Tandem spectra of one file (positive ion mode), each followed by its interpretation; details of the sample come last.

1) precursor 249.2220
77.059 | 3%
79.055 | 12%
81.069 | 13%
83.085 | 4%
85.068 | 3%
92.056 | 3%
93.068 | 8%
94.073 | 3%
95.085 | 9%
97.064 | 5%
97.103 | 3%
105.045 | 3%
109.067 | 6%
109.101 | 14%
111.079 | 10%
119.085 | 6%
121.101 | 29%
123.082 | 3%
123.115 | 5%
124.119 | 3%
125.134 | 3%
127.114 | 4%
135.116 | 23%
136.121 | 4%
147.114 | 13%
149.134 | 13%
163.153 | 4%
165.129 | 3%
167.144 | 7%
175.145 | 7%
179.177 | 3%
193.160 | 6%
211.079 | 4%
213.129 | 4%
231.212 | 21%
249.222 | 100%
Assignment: Fragment formulas: 231.212 C17H27+, 135.116 C10H15+, 121.101 C9H13+, 109.101 C8H13+, 81.069 C6H9+, 79.055 C6H7+. Ion formula C17H29O+; adduct and structure open. (p = 0.97). It comes off at 365 s.

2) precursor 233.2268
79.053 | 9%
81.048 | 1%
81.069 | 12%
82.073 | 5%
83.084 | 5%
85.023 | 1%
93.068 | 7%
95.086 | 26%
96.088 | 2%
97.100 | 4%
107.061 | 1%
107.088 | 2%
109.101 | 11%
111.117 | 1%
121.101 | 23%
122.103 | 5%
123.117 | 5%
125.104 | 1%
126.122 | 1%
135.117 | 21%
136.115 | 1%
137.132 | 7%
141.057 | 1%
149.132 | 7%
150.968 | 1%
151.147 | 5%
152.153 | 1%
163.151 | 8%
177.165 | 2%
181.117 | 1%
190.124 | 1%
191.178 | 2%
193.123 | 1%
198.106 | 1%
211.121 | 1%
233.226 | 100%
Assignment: Ion formula C17H29+; adduct and structure open. (p = 1.00). It comes off at 342 s.
Ranked candidates for C17H30O [M+H-H2O]+: heptadeca-7,9,12-trien-6-ol, CCCCC=CCC=CC=CC(O)CCCCC (7%) | C=CCCCCCC(O)C=CC=CCCCCC (in silico) (4%) | other (89%)

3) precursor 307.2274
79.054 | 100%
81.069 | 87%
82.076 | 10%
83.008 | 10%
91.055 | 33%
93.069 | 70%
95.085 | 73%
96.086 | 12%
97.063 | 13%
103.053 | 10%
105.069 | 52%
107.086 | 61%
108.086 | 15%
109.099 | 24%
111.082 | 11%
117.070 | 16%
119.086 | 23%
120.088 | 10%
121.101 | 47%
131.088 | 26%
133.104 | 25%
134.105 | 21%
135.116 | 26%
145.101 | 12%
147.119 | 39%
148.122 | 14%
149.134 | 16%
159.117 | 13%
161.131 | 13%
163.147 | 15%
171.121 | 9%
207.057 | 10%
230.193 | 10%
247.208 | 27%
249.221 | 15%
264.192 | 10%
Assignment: Ion formula C19H31O3+; adduct and structure open. (p = 1.00). It comes off at 360 s.

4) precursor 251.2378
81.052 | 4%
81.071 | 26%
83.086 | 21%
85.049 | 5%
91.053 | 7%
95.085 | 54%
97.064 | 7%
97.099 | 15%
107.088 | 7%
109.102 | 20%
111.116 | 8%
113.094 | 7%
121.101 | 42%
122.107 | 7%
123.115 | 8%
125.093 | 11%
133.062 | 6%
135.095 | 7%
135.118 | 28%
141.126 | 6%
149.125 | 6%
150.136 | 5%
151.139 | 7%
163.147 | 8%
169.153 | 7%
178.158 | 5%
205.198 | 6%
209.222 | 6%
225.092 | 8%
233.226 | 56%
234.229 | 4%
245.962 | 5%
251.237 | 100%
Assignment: Ion formula C17H31O+; adduct and structure open. (p = 1.00). It comes off at 343 s.

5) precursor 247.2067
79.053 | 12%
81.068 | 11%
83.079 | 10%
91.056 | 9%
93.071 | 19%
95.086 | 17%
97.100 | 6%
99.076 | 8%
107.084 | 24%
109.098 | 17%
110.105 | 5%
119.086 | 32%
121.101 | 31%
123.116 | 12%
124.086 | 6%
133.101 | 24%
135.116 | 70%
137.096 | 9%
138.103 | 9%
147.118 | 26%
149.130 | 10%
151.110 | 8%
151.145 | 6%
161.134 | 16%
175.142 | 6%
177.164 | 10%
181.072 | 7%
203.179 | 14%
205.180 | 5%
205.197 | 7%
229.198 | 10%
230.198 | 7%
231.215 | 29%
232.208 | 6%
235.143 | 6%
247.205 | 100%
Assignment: Ion formula C17H27O+; adduct and structure open. (p = 0.95). It comes off at 328 s.

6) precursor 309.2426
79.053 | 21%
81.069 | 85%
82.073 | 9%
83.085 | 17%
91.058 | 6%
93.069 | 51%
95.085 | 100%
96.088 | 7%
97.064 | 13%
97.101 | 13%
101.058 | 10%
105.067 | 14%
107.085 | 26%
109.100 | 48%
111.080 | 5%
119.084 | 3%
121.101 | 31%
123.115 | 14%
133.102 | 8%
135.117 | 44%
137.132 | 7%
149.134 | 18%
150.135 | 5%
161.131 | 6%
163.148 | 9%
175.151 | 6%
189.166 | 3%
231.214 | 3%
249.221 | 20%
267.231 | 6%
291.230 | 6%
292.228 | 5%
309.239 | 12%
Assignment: Assigned ions: 135.117 C10H15+, 121.101 C9H13+, 109.100 C8H13+, 95.085 C7H11+, 93.069 C7H9+, 81.069 C6H9+. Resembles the [M+H-H2O]+ spectrum of Avocadene 2-acetate (C=CCCCCCCCCCCCC(O)CC(CO)OC(C)=O, m/z 311.2581); the precursor differs by -H2. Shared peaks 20, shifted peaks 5. That gives C19H33O3+. The link is tentative. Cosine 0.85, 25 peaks. It comes off at 339 s.

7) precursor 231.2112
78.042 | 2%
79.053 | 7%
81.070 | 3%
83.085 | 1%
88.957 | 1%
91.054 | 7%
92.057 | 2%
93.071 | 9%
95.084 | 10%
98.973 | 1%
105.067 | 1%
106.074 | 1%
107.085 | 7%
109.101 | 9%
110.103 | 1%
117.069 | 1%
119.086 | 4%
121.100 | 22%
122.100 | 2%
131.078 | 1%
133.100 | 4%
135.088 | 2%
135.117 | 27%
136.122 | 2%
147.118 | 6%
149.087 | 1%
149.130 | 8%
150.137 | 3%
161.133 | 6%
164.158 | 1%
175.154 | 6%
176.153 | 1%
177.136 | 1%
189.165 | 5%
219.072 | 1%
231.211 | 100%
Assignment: Ion formula C17H27+; adduct and structure open. (p = 1.00). It comes off at 366 s.

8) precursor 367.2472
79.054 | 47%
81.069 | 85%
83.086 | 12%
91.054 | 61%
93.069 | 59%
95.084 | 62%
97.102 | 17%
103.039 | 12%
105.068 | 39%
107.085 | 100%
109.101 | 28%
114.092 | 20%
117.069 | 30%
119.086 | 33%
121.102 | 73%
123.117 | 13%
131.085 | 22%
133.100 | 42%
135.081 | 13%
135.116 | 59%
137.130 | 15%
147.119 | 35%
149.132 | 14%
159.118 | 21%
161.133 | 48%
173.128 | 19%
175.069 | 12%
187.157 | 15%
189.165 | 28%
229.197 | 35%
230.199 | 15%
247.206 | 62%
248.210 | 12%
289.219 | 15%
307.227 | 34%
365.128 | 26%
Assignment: Ion formula C21H35O5+; adduct and structure open. (p = 0.97). It comes off at 360 s.

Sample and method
Organism or sample type: Homo sapiens
MS platform: impact
Extract: ethanol-water (9:1)
Method: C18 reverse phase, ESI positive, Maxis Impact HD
Time: day 6
Clinical group: healthy
Material: feces
Project: Malawi Legume Study
Keywords: Stool, metabolomics
